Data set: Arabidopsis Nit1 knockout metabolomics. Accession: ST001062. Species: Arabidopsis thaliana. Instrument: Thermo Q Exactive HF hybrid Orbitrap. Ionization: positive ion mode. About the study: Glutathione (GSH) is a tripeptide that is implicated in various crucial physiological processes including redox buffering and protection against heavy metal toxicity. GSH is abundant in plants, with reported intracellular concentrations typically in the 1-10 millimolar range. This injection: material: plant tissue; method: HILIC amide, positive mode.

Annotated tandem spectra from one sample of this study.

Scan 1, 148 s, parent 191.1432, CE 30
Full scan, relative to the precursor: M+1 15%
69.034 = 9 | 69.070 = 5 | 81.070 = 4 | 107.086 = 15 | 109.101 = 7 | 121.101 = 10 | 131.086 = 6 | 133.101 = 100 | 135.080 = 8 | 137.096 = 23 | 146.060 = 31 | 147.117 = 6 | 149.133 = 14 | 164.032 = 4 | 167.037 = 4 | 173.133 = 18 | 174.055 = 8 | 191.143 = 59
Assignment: The ion is C13H19O+. Estimated probability 1.00.
Fragment ions: 69.034 = C4H5O+ | 69.070 = C5H9+ | 107.086 = C8H11+ | 109.101 = C8H13+ | 121.101 = C9H13+ | 131.086 = C10H11+ | 133.101 = C10H13+ | 135.080 = C9H11O+ | 137.096 = C9H13O+ | 147.117 = C11H15+ | 149.133 = C11H17+ | 173.133 = C13H17+ | 191.143 = C13H19O+ (precursor)

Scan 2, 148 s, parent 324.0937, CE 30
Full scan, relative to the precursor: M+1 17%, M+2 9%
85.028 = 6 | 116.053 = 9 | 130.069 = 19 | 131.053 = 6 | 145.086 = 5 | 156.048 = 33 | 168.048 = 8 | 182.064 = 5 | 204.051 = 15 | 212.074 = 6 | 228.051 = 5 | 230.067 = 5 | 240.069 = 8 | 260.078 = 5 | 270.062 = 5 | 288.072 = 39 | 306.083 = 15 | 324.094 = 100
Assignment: C12H22NO5S2+; most likely C12H21NO5S2 as [M+H]+. No structure assigned. Estimated probability 0.97.
Fragment ions: 85.028 = C4H5O2+ | 116.053 = C5H10NS+ | 130.069 = C6H12NS+ | 131.053 = C6H11OS+ | 145.086 = C7H13O3+ | 156.048 = C7H10NOS+ | 168.048 = C8H10NOS+ | 182.064 = C9H12NOS+ | 204.051 = C8H14NOS2+ | 212.074 = C10H14NO2S+ | 228.051 = C10H14NOS2+ | 230.067 = C10H16NOS2+ | 240.069 = C11H14NO3S+ | 260.078 = C11H18NO2S2+ | 270.062 = C12H16NO2S2+ | 288.072 = C12H18NO3S2+ | 306.083 = C12H20NO4S2+ | 324.094 = C12H22NO5S2+ (precursor)

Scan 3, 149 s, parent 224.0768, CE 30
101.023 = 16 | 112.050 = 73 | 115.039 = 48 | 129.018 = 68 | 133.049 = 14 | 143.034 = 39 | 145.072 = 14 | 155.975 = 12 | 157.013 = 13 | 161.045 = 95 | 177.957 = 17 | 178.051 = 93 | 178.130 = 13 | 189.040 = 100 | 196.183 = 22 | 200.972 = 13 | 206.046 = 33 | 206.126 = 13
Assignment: C7H14NO7+; most likely C7H10O7 as [M+NH4]+. No structure assigned. Estimated probability 0.99.
Fragment ions: 101.023 = C4H5O3+ | 115.039 = C5H7O3+ | 129.018 = C5H5O4+ | 133.049 = C5H9O4+ | 143.034 = C6H7O4+ | 157.013 = C6H5O5+ | 161.045 = C6H9O5+ | 189.040 = C7H9O6+
